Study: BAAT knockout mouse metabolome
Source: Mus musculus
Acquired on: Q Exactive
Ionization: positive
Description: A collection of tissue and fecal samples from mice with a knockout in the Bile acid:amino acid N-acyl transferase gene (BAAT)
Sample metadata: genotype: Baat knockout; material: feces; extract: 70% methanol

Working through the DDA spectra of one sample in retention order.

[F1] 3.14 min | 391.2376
# Tall [50-100%]
129.1022 [C6H13N2O+] 84.0808 [C5H10N+]
# Medium [15-50%]
391.2372 [C17H35N4O4S+ precursor] 86.0965 [C5H12N+]
# Short [0-15%]
318.6608 269.1615 263.1421 [C11H23N2O3S+] 242.1863 [C12H24N3O2+] 224.1766 185.9652 149.0235 [C8H5O3+] 147.0766 130.0504 104.0526 101.1072 [C5H13N2+] 100.0760 84.0443 [C4H6NO+] 74.0600 [C3H8NO+] 72.0807 [C4H10N+] 70.0652 [C4H8N+] 57.0700 56.0497 [C3H6N+]
What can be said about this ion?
Ion C17H35N4O4S+, likely [M+H]+ of C17H34N4O4S; structure open. Class: Polypeptides.

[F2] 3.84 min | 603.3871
# Tall [50-100%]
129.1022 [C6H13N2O+] 86.0964 [C5H12N+] 84.0807 [C5H10N+]
# Medium [15-50%]
603.3891 [C31H51N6O6+ precursor] 233.1648 [C14H21N2O+] 228.1711 [C11H22N3O2+] 120.0808 [C8H10N+] 72.0807 [C4H10N+] 70.0651 [C4H8N+]
# Short [0-15%]
426.8598 360.2282 [C20H30N3O3+] 263.1392 [C14H19N2O3+] 261.1594 [C15H21N2O2+] 244.1653 [C11H22N3O3+] 201.1221 162.0424 102.0548 [C4H8NO2+] 101.0712 [C4H9N2O+] 91.0649 84.0440 [C4H6NO+] 69.0698 56.0496
Which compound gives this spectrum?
Ion C31H51N6O6+, likely [M+H]+ of C31H50N6O6; structure open.
Ranked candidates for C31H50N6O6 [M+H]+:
- CCC(C)C(NC(=O)C(N)Cc1ccccc1)C(=O)NC(C(=O)NC(CCCCN)C(=O)N1CCCC1C(=O)O)C(C)C (in silico), p=0.07
- CCC(C)C(N)C(=O)NC(Cc1ccccc1)C(=O)NC(C(=O)NC(CCCCN)C(=O)N1CCCC1C(=O)O)C(C)C (in silico), p=0.04
- none of these, p=0.89

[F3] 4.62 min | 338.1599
# Tall [50-100%]
338.1594 [C17H24NO6+ precursor] 124.0758 [C7H10NO+]
# Medium [15-50%]
210.1126 [C11H16NO3+] 125.0835 110.0600 [C6H8NO+]
# Short [0-15%]
327.9658 320.1884 320.1500 192.1029 183.0850 182.0811 [C9H12NO3+] 177.1916 166.0865 [C9H12NO2+] 165.0732 164.1070 [C10H14NO+] 164.0703 [C9H10NO2+] 140.1071 [C8H14NO+] 96.0807 [C6H10N+] 81.0701 [C6H9+] 79.0544 [C6H7+] 71.0495 67.0542
What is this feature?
Ion C17H24NO6+, likely [M+H]+ of C17H23NO6; structure open.

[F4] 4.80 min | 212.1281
# Tall [50-100%]
212.1281 [C11H18NO3+ precursor] 126.0914 [C7H12NO+] 83.0854 [C6H11+] 55.0545 [C4H7+]
# Medium [15-50%]
194.1177 [C11H16NO2+] 166.1225 [C10H16NO+] 138.1276 [C9H16N+] 97.0649 [C6H9O+]
# Short [0-15%]
152.1068 [C9H14NO+] 126.0547 [C6H8NO2+] 124.1117 [C8H14N+] 97.1011 [C7H13+] 81.0700 [C6H9+] 70.0651 [C4H8N+] 69.0700 [C5H9+] 69.0335 [C4H5O+] 58.9024 55.9481 51.9589
Best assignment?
Ion C11H18NO3+, likely [M+H]+ of C11H17NO3; structure open.

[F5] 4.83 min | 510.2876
# Tall [50-100%]
371.2578 [C24H35O3+] 353.2467 [C24H33O2+]
# Medium [15-50%]
389.2657 335.2360 [C24H31O+] 325.2515 [C23H33O+] 245.1534 [C16H21O2+] 227.1430 [C16H19O+] 213.1638 [C16H21+] 209.1322 [C16H17+] 199.1477 [C15H19+] 183.1164 [C14H15+] 171.1168 [C13H15+] 157.1011 [C12H13+] 147.1167 [C11H15+] 145.1011 [C11H13+] 143.0855 [C11H11+] 119.0854 [C9H11+] 107.0854 [C8H11+] 105.0698 [C8H9+] 95.0855 [C7H11+] 93.0697 [C7H9+] 91.0542 [C7H7+] 79.0542 [C6H7+]
# Short [0-15%]
313.2155 [C21H29O2+] 309.2215 [C22H29O+] 307.2405 259.1682 [C17H23O2+] 197.1329 [C15H17+] 185.1325 [C14H17+] 159.1168 [C12H15+] 155.0855 [C12H11+] 133.1011 [C10H13+] 131.0856 [C10H11+] 122.0270 [C3H8NO2S+] 121.1012 [C9H13+] 81.0698 [C6H9+]
What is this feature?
The ion is C27H44NO6S+. Class: Steroids and steroid derivatives.

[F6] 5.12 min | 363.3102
# Tall [50-100%]
95.0855 [C7H11+] 85.0648 [C5H9O+] 81.0699 [C6H9+]
# Medium [15-50%]
345.1833 309.2788 [C20H37O2+] 291.2674 [C20H35O+] 233.1323 156.1020 149.1324 [C11H17+] 149.0745 137.1327 [C10H17+] 135.1171 [C10H15+] 123.1169 [C9H15+] 121.1012 [C9H13+] 111.0805 [C7H11O+] 109.1010 [C8H13+] 107.0856 [C8H11+] 99.0805 [C6H11O+] 93.0699 [C7H9+] 83.0855 [C6H11+] 79.0540 [C6H7+] 69.0700 [C5H9+] 67.0543 [C5H7+] 57.0702 [C4H9+] 55.0544 [C4H7+]
# Short [0-15%]
345.2975 327.2881 [C20H39O3+] 171.1383 [C10H19O2+] 167.1426 [C11H19O+] 163.1485 [C12H19+] 133.1012 [C10H13+] 132.0475 119.0857 [C9H11+] 111.1168 [C8H15+] 97.1011 [C7H13+] 90.0551
Which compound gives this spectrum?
Ion formula probably C20H43O5+.

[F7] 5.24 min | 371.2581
# Tall [50-100%]
371.2578 [C24H35O3+ precursor] 353.2471 [C24H33O2+]
# Medium [15-50%]
335.2370 [C24H31O+] 270.1976 255.1743 253.1948 [C19H25+] 252.1873 211.1481 [C16H19+] 197.1324 [C15H17+] 159.1169 [C12H15+] 157.1013 [C12H13+] 145.1012 [C11H13+] 133.1012 [C10H13+] 131.0856 [C10H11+] 119.0854 [C9H11+] 107.0855 [C8H11+] 105.0699 [C8H9+] 95.0855 [C7H11+] 93.0699 [C7H9+] 81.0700 [C6H9+]
# Short [0-15%]
271.2054 [C19H27O+] 240.1874 237.1636 [C18H21+] 199.1486 [C15H19+] 185.1328 [C14H17+] 183.1166 [C14H15+] 171.1169 [C13H15+] 169.1008 [C13H13+] 155.0854 [C12H11+] 147.1169 [C11H15+] 143.0854 [C11H11+] 121.1011 [C9H13+] 101.0596 79.0542 [C6H7+] 67.0542 55.0545
What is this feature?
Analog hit: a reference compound | CC1(C(=O)O)CCCC2(C)C1CCC13CC(CCC21)C1(CO)OC31 | [M+H-H2O]+ | delta +54.0470 | +C4H6. Ion formula C24H35O3+. Treat the relationship as a lead only.

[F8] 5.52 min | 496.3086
# Tall [50-100%]
496.3091 [C27H46NO5S+ precursor] 75.0263 [C3H7S+]
# Medium [15-50%]
478.2993 [C27H44NO4S+] 460.2874 [C27H42NO3S+] 432.3106 108.0479 92.0529 [C3H10NS+]
# Short [0-15%]
414.2989 369.2419 [C24H33O3+] 351.2318 [C24H31O2+] 333.2200 [C24H29O+] 323.2368 243.1374 227.1433 [C16H19O+] 211.1476 [C16H19+] 209.1323 [C16H17+] 199.1482 [C15H19+] 197.1321 [C15H17+] 183.1172 [C14H15+] 159.1170 [C12H15+] 157.1010 [C12H13+] 155.0853 145.1012 [C11H13+] 133.1008 [C10H13+] 131.0854 [C10H11+] 124.0427 119.0856 [C9H11+] 109.1011 [C8H13+] 107.0856 [C8H11+] 105.0698 [C8H9+] 98.0602 95.0854 [C7H11+] 93.0701 [C7H9+] 91.0540 [C7H7+] 81.0698 [C6H9+] 79.0541
What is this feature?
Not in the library, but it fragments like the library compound (CSCCNC1CCC2(C)C(C1)CC(O)C1C2CC(O)C2(C)C(C(C)CCC(=O)O)CCC12) offset by +13.9793 = +O -H2. So [M+H]+ of C27H45NO5S. Treat the relationship as a lead only.
